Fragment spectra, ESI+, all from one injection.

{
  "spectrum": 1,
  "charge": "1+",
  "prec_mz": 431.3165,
  "peakList": [[69.0702,2754,"C5H9+"],[81.0700,3906,"C6H9+"],[95.0855,4379,"C7H11+"],[107.0855,3064,"C8H11+"],[109.1012,3586,"C8H13+"],[121.1013,2505,"C9H13+"],[145.1012,4541,"C11H13+"],[147.1169,3086,"C11H15+"],[159.1167,3628,"C12H15+"],[161.1324,2309,"C12H17+"],[165.0910,3247,"C10H13O2+"],[211.1482,3154,"C16H19+"],[253.1946,3462,"C19H25+"],[255.2103,3361,"C19H27+"],[271.2048,3337,"C19H27O+"],[395.2948,5278,"C27H39O2+ (2 H2O lost)"],[413.3051,9999,"C27H41O3+ (H2O lost)"],[414.3086,3564]]
}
Ion formula C27H43O4+; adduct and structure open. Likely class: Steroids and steroid derivatives. RT 3.6 min.

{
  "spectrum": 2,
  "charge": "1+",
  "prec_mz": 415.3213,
  "peakList": [[67.0545,1361],[81.0700,2910,"C6H9+"],[95.0854,1838,"C7H11+"],[107.0855,2110,"C8H11+"],[109.1012,4953,"C8H13+"],[119.0857,1388,"C9H11+"],[121.1012,1597,"C9H13+"],[133.1013,1498,"C10H13+"],[145.1012,2031,"C11H13+"],[147.1169,1590,"C11H15+"],[157.1011,1361,"C12H13+"],[159.1166,2583,"C12H15+"],[253.1945,1839,"C19H25+"],[271.2052,1452,"C19H27O+"],[379.2995,2138],[397.3102,8681,"C27H41O2+ (H2O lost)"],[398.3134,2741],[415.3210,9999,"C27H43O3+ (precursor)"]]
}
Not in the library, but it fragments like zymosterone (CC(C)=CCCC(C)C1CCC2C3=C(CCC21C)C1(C)CCC(=O)CC1CC3) offset by +31.9898 = +O2. Likely C27H42O3, observed as [M+H]+. The scaffold is a hypothesis. RT 3.8 min.

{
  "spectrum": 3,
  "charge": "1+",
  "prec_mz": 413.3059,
  "peakList": [[81.0700,3715,"C6H9+"],[93.0698,2174,"C7H9+"],[95.0855,9999,"C7H11+"],[107.0856,2783,"C8H11+"],[109.1012,2705,"C8H13+"],[119.0857,2070,"C9H11+"],[133.1014,2073,"C10H13+"],[141.0912,6323,"C8H13O2+"],[145.1014,3928,"C11H13+"],[147.1169,2741,"C11H15+"],[159.1169,3259,"C12H15+"],[211.1481,2959,"C16H19+"],[253.1946,4682,"C19H25+"],[255.2144,2132],[271.2050,2463,"C19H27O+"],[395.2946,7367,"C27H39O2+ (H2O lost)"],[396.2975,2700],[413.3058,4721,"C27H41O3+ (precursor)"]]
}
Ion formula C27H41O3+; adduct and structure open. Likely class: Steroids and steroid derivatives. RT 3.6 min.

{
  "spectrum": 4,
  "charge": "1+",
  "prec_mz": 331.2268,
  "peakList": [[81.0699,6215],[83.0856,3881],[95.0855,3535,"C7H11+"],[107.0855,3061,"C8H11+"],[109.1012,3791,"C8H13+"],[119.0856,2964,"C9H11+"],[133.1013,3042,"C10H13+"],[135.1170,4638,"C10H15+"],[147.1168,4577,"C11H15+"],[149.1325,3659,"C11H17+"],[151.0754,3308,"C9H11O2+"],[159.1168,3469,"C12H15+"],[161.1323,9999,"C12H17+"],[175.1482,3864,"C13H19+"],[231.1378,3579,"C15H19O2+"],[267.2143,4172],[313.2148,9970,"C21H29O2+ (H2O lost)"],[331.2256,9355,"C21H31O3+ (precursor)"]]
}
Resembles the [M+H-H2O]+ spectrum of a known compound (CC(CC(=O)O)C1CCC2C3CC(O)C4CC(O)CCC4(C)C3CCC12C, m/z 361.2737); the precursor differs by -C2H6. That gives C21H31O3+. The scaffold is a hypothesis. RT 3.6 min.

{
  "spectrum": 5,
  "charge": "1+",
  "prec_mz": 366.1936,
  "peakList": [[81.0700,2734,"C6H9+"],[95.0855,3691,"C7H11+"],[107.0855,4138,"C8H11+"],[121.1028,2654],[126.0221,8988,"C2H8NO3S+"],[137.0979,1935],[159.1170,2074,"C12H15+"],[167.1067,6249,"C10H15O2+"],[217.1592,2135,"C15H21O+"],[240.1951,1924,"C14H26NO2+"],[267.1732,2096],[285.1845,5092],[287.1992,2839],[302.1799,2066,"C15H28NO3S+ (CH2O2 + H2O lost)"],[303.1957,2697],[330.1727,9999,"C16H28NO4S+ (2 H2O lost)"],[331.1914,3156],[348.1836,4755,"C16H30NO5S+ (H2O lost)"]]
}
Likely formula C16H31NO6S ([M+H]+, ion C16H32NO6S+). RT 3.7 min.
Ranked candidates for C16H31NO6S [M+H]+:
  O=C(O)CCCCCCCCCCCCC(=O)NCCS(=O)(=O)O (in silico) (0.18)
  not listed (0.82)

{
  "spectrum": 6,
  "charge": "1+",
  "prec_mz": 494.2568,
  "peakList": [[119.0856,726,"C9H11+"],[126.0221,5371,"C2H8NO3S+"],[155.0854,781,"C12H11+"],[173.0961,742,"C12H13O+"],[183.1168,587,"C14H15+"],[197.1328,793,"C15H17+"],[199.1484,673,"C15H19+"],[208.0637,707,"C7H14NO4S+"],[209.1326,9999,"C16H17+"],[210.1359,1902],[227.1431,1037,"C16H19O+"],[315.2096,905,"C24H27+"],[333.2205,2580,"C24H29O+"],[334.2242,807],[335.2355,559,"C24H31O+"],[351.2317,1943,"C24H31O2+"],[352.2355,560],[476.2458,1455,"C26H38NO5S+ (H2O lost)"]]
}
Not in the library, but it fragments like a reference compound (CC(CCC(=O)NCCS(=O)(=O)O)C1CCC2C3C=CC4CC(=O)CCC4(C)C3CC(O)C12C) offset by -2.0157 = -H2. Likely C26H39NO6S, observed as [M+H]+. The formula is firmer than the structure. RT 3.6 min.

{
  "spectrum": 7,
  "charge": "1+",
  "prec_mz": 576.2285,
  "peakList": [[126.0220,9999,"C2H8NO3S+"],[157.1012,1999,"C12H13+"],[159.1168,2184,"C12H15+"],[171.1194,1285,"C10H19S+"],[177.1276,1406,"C12H17O+"],[208.0639,1889,"C7H14NO4S+"],[211.1483,1609,"C16H19+"],[229.1583,1222,"C16H21O+"],[297.1588,2031],[317.2258,1726,"C24H29+"],[335.2363,6049,"C24H31O+"],[336.2399,1778],[353.2472,5688,"C24H33O2+"],[354.2512,1710],[460.2526,2276],[462.2666,1319],[478.2625,5605,"C26H40NO5S+ (H2O4S lost)"],[479.2650,1893]]
}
Ion formula C26H42NO9S2+; adduct and structure open. Likely class: Steroids and steroid derivatives. RT 3.6 min.

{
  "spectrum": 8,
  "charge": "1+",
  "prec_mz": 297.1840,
  "peakList": [[111.0441,745,"C6H7O2+"],[113.0597,586,"C6H9O2+"],[125.0598,446,"C7H9O2+"],[131.0856,366],[143.0856,495,"C11H11+"],[147.1167,601,"C11H15+"],[167.0854,771,"C13H11+"],[173.1325,1697,"C13H17+"],[181.1009,619,"C14H13+"],[187.1483,524,"C14H19+"],[197.1327,562,"C15H17+"],[209.1325,9999,"C16H17+ (C4H8O2 lost)"],[210.1359,1948],[237.1272,630,"C17H17O+ (C3H8O lost)"],[251.1789,7997,"C19H23+ (CH2O2 lost)"],[252.1823,2153],[279.1741,406,"C20H23O+ (H2O lost)"],[297.1837,4980,"C20H25O2+ (precursor)"]]
}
Likely formula C20H24O2 ([M+H]+, ion C20H25O2+). RT 3.6 min.
Ranked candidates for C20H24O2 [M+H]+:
  CC(C)c1ccc2c(c1)CCC1C3=C(CCC21C)C(=O)OC3 (0.44)
  not listed (0.56)

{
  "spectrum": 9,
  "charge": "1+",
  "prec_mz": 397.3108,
  "peakList": [[81.0700,1861,"C6H9+"],[95.0855,1529,"C7H11+"],[107.0856,1399,"C8H11+"],[109.1012,3818,"C8H13+"],[119.0857,968,"C9H11+"],[121.1012,893,"C9H13+"],[133.1013,912,"C10H13+"],[145.1013,1579,"C11H13+"],[147.1169,958,"C11H15+"],[157.1011,973,"C12H13+"],[159.1168,1778,"C12H15+"],[171.1167,884,"C13H15+"],[173.1325,975,"C13H17+"],[253.1947,1216,"C19H25+"],[271.2050,1439,"C19H27O+"],[379.2998,3069,"C27H39O+ (H2O lost)"],[380.3035,886],[397.3103,9999,"C27H41O2+ (precursor)"]]
}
Ion formula C27H41O2+; adduct and structure open. Likely class: Steroids and steroid derivatives. RT 3.8 min.

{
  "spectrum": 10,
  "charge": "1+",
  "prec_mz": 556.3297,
  "peakList": [[81.0700,2182,"C6H9+"],[95.0854,3029,"C7H11+"],[97.1011,2080,"C7H13+"],[109.1012,2468,"C8H13+"],[126.0220,9999,"C2H8NO3S+"],[145.1013,2026,"C11H13+"],[147.1169,2058,"C11H15+"],[159.1167,3203,"C12H15+"],[161.1324,3093,"C12H17+"],[211.1482,2214,"C16H19+"],[253.1946,4189,"C19H25+"],[269.1894,3801,"C19H25O+"],[349.2887,2375,"C26H37+"],[367.2994,2099,"C26H39O+"],[377.2837,4931,"C27H37O+"],[395.2943,3591,"C27H39O2+"],[502.2985,3974,"C29H44NO4S+ (3 H2O lost)"],[520.3093,3859,"C29H46NO5S+ (2 H2O lost)"]]
}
Likely formula C29H49NO7S ([M+H]+, ion C29H50NO7S+). Likely class: Steroids and steroid derivatives. RT 3.8 min.

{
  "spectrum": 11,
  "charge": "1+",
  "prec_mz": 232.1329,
  "peakList": [[95.0863,171],[134.0604,356],[161.0856,172],[162.0934,266],[175.1011,102],[176.1071,1106,"C11H14NO+ (C3H4O lost)"],[188.1096,159],[189.1147,540],[204.1384,9999,"C13H18NO+ (CO lost)"],[205.1418,1783],[219.0751,260],[232.1332,1372,"C14H18NO2+ (precursor)"]]
}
Ion formula C14H18NO2+; adduct and structure open. RT 3.7 min.

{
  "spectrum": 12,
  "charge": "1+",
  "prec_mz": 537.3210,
  "peakList": [[60.0812,2546,"C3H10N+"],[81.0700,1066,"C6H9+"],[85.0284,9999,"C4H5O2+"],[95.0855,1333,"C7H11+"],[107.0868,734],[109.1012,1164,"C8H13+"],[121.1026,917],[126.0221,7875,"C2H8NO3S+"],[135.1170,926,"C10H15+"],[144.1021,2013,"C7H14NO2+"],[287.2212,1828,"C16H31O4+"],[358.2044,952,"C18H32NO4S+"],[376.2168,715,"C18H34NO5S+"],[385.3107,828],[411.3213,833,"C23H43N2O4+"],[412.3055,4028,"C23H42NO5+"],[413.3083,1366],[537.3210,7372,"C25H49N2O8S+ (precursor)"]]
}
Likely formula C25H48N2O8S ([M+H]+, ion C25H49N2O8S+). Likely class: Fatty Acyls. RT 3.8 min.
Ranked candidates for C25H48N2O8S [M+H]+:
  C[N+](C)(C)CC(CC(=O)[O-])OC(=O)CCCCCCCCCCCCCCC(=O)NCCS(=O)(=O)O (in silico) (0.21)
  not listed (0.79)

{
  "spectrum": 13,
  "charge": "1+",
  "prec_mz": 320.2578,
  "peakList": [[58.0655,1029,"C3H8N+"],[81.0707,596,"C6H9+"],[83.0864,444,"C6H11+"],[91.0541,4760,"C7H7+"],[95.0855,962,"C7H11+"],[107.0856,731,"C8H11+"],[109.1023,420],[124.0760,923,"C7H10NO+"],[126.0233,402],[126.0929,418],[147.1184,480],[228.1958,2058,"C13H26NO2+ (C7H8 lost)"],[257.1923,419],[301.1527,825],[302.1573,1097],[303.1639,519],[303.1993,574],[320.2578,9999,"C20H34NO2+ (precursor)"]]
}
Likely formula C20H34NO2 ([M]+, ion C20H34NO2+). RT 3.6 min.
Ranked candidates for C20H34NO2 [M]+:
  C[N+](C)(CCCCCCCCCCC(=O)O)Cc1ccccc1 (in silico) (0.17)
  not listed (0.83)

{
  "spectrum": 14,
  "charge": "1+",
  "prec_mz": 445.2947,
  "peakList": [[81.0699,2783,"C6H9+"],[93.0699,2231,"C7H9+"],[95.0854,4394,"C7H11+"],[107.0856,2700,"C8H11+"],[109.1013,2427,"C8H13+"],[119.0857,2329,"C9H11+"],[121.1013,2106,"C9H13+"],[131.0857,2057,"C10H11+"],[133.1030,2651],[145.1012,3020,"C11H13+"],[157.1030,2390],[159.1188,2632],[165.0910,9999,"C10H13O2+"],[171.1191,2029],[409.2741,3559,"C27H37O3+ (2 H2O lost)"],[427.2841,7714,"C27H39O4+ (H2O lost)"],[428.2876,3083],[429.3012,2130]]
}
Ion formula C27H41O5+; adduct and structure open. Likely class: Steroids and steroid derivatives. RT 3.6 min.

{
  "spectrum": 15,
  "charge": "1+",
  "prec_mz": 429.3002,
  "peakList": [[81.0700,1229,"C6H9+"],[95.0854,2334,"C7H11+"],[107.0855,1416,"C8H11+"],[109.1012,1110,"C8H13+"],[115.0755,1830,"C6H11O2+"],[133.1013,1169,"C10H13+"],[145.1013,1892,"C11H13+"],[147.1170,1208,"C11H15+"],[157.1032,1395],[159.1190,2101],[165.0912,1432,"C10H13O2+"],[173.1325,1027,"C13H17+"],[253.1948,1675,"C19H25+"],[271.2050,1472,"C19H27O+"],[393.2787,1745,"C27H37O2+ (2 H2O lost)"],[411.2895,5165,"C27H39O3+ (H2O lost)"],[412.2926,1853],[429.3009,9999,"C27H41O4+ (precursor)"]]
}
Ion formula C27H41O4+; adduct and structure open. Likely class: Steroids and steroid derivatives. RT 3.8 min.

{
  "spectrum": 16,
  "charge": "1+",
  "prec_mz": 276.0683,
  "peakList": [[81.0700,1642,"C6H9+"],[93.0699,1723,"C7H9+"],[95.0855,2312],[107.0867,2063],[121.1012,1952],[200.0293,6166,"C12H8OS+•"],[201.0345,1562],[202.0354,2298],[216.0273,2252],[216.0509,2458],[217.0318,9999,"C12H9O2S+ (C2H5NO lost)"],[218.0413,2099],[224.1248,3142],[231.0471,6518,"C13H11O2S+ (CH3NO lost)"],[244.0424,6303,"C13H10NO2S+ (CH4O lost)"],[245.0514,1512,"C13H11NO2S+•"],[259.0418,2710,"C14H11O3S+ (NH3 lost)"],[276.0684,4253,"C14H14NO3S+ (precursor)"]]
}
Ion formula C14H14NO3S+; adduct and structure open. RT 3.7 min.

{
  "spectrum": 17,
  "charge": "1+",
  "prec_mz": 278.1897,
  "peakList": [[58.0655,357,"C3H8N+ dimethyliminium"],[84.0808,915,"C5H10N+"],[91.0542,3852,"C7H7+ benzyl/tropylium"],[92.0575,308],[105.0699,3222,"C8H9+"],[106.0732,312],[117.0699,3020,"C9H9+"],[118.0732,305],[129.0700,324,"C10H9+"],[155.0855,873,"C12H11+"],[179.0855,360,"C14H11+ (C6H13N lost)"],[191.0856,1472,"C15H11+ (C5H13N lost)"],[192.0895,296],[205.1010,634,"C16H13+ (*C=C1c2ccccc2CCc2ccccc21)"],[218.1088,658,"C17H14+•"],[233.1322,4284,"C18H17+ (C2H7N lost)"],[234.1356,936],[278.1896,9999,"C20H24N+ (precursor)"]]
}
Level 2: Amitriptyline | C20H23N | [M+H]+ | CN(C)CCC=C1c2ccccc2CCc2ccccc21 Isomers are not excluded. (Dibenzocycloheptenes). RT 3.8 min.

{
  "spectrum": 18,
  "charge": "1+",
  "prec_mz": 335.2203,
  "peakList": [[81.0707,2276,"C6H9+"],[93.0699,2375,"C7H9+"],[95.0856,2741,"C7H11+"],[107.0868,2165],[121.1027,1742],[131.0858,1857,"C10H11+"],[133.1015,2099,"C10H13+"],[145.1015,2213,"C11H13+"],[159.1189,1764],[173.1350,2027],[185.1325,7436,"C14H17+"],[197.1358,2583],[209.1329,2004],[253.1945,3820,"C19H25+ (CH6O4 lost)"],[271.2048,9999,"C19H27O+ (CH2O2 + H2O lost)"],[272.2091,2459],[289.2151,5717,"C19H29O2+ (CH2O2 lost)"],[317.2171,1787]]
}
Likely formula C20H30O4 ([M+H]+, ion C20H31O4+). RT 3.8 min.
Ranked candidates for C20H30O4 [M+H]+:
  Agathic acid, C=C1CCC2C(C)(C(=O)O)CCCC2(C)C1CCC(C)=CC(=O)O (0.17)
  C=CC1(C)CC(O)C2(CCC3C(C)(C(=O)O)CCCC3(C)C2=O)C1 (0.11)
  CC1(C(=O)O)CCCC2(C)C3CCC4CC3(CCC12)CC4C(=O)O (0.07)
  not listed (0.65)

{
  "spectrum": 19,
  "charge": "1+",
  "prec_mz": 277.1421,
  "peakList": [[81.0700,1495,"C6H9+"],[93.0698,2167,"C7H9+"],[95.0855,1673,"C7H11+"],[121.1027,1412],[123.0820,1179],[165.0912,2737,"C10H13O2+"],[189.0908,1982,"C12H13O2+ (C4H8O2 lost)"],[189.1274,1409,"C13H17O+ (C3H4O3 lost)"],[203.1095,1300],[213.1279,1495,"C15H17O+ (CH2O2 + H2O lost)"],[215.1066,2517,"C14H15O2+ (C2H6O2 lost)"],[217.1218,2673,"C14H17O2+ (C2H4O2 lost)"],[231.1378,9999,"C15H19O2+ (CH2O2 lost)"],[231.1779,1627],[232.1413,1722],[241.1218,3896,"C16H17O2+ (2 H2O lost)"],[259.1322,7846,"C16H19O3+ (H2O lost)"],[260.1359,1510]]
}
Likely formula C16H20O4 ([M+H]+, ion C16H21O4+). RT 3.7 min.
Ranked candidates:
  CC1=C(C)C(=O)C(CCC2(C)CCC(=O)O2)=C(C)C1=O as [M+H]+ (0.21)
  CC(=CCC1=C(C)C(=O)C(C)=C(C)C1=O)CCC(=O)O as [M+H]+ (0.16)
  Tocopheronic acid, CC1=C(C)C(=O)C(CCC(C)(O)CCC(=O)O)=C(C)C1=O as [M+H-H2O]+ (0.07)
  not listed (0.56)

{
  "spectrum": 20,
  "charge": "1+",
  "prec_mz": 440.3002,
  "peakList": [[81.0699,1561,"C6H9+"],[93.0699,1611,"C7H9+"],[95.0865,1778,"C7H11+"],[107.0866,1198],[119.0857,1555,"C9H11+"],[124.0760,1666],[166.0865,1274,"C9H12NO2+"],[243.1381,1332],[315.1604,1421],[351.2318,5219,"C24H31O2+ (H11NO4 lost)"],[352.2354,1859],[353.2468,2956],[369.2421,9999,"C24H33O3+ (H9NO3 lost)"],[370.2453,3020],[371.2572,2636],[387.2532,6635,"C24H35O4+ (2 H2O + NH3 lost)"],[388.2564,1741],[389.2674,1579]]
}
Likely formula C24H38O6 ([M+NH4]+, ion C24H42NO6+). Likely class: Steroids and steroid derivatives. RT 3.8 min.
Ranked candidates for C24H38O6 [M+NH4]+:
  CC(CCC(=O)O)C1CCC2C3C(=O)C(O)C4CC(O)CCC4(C)C3CC(O)C12C (0.08)
  CC(CCC(=O)O)C1CCC2C3C(O)CC4CC(O)CCC4(C)C3C(O)C(=O)C12C (0.05)
  not listed (0.87)

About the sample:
Organism or sample type: Mus musculus
Mass spectrometer: Q-Exactive
Preparation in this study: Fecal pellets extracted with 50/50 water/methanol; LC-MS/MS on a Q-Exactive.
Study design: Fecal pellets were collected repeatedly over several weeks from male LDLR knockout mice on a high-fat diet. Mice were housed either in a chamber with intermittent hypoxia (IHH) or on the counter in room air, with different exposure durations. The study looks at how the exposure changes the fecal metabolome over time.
Sample metadata: material: feces; cage: 10; extract: 50/50 water/methanol; medium: high-fat diet; latitude and longitude as deposited: 32.84 N, 117.26 W; time: collection 4; dose: 4 weeks; setting: In chamber; genotype: LDLR knockout; treatment: intermittent hypoxia (IHH)
Project: Mouse Fecal Metabolites
Tags: Mouse, Fecal, Feces
MassIVE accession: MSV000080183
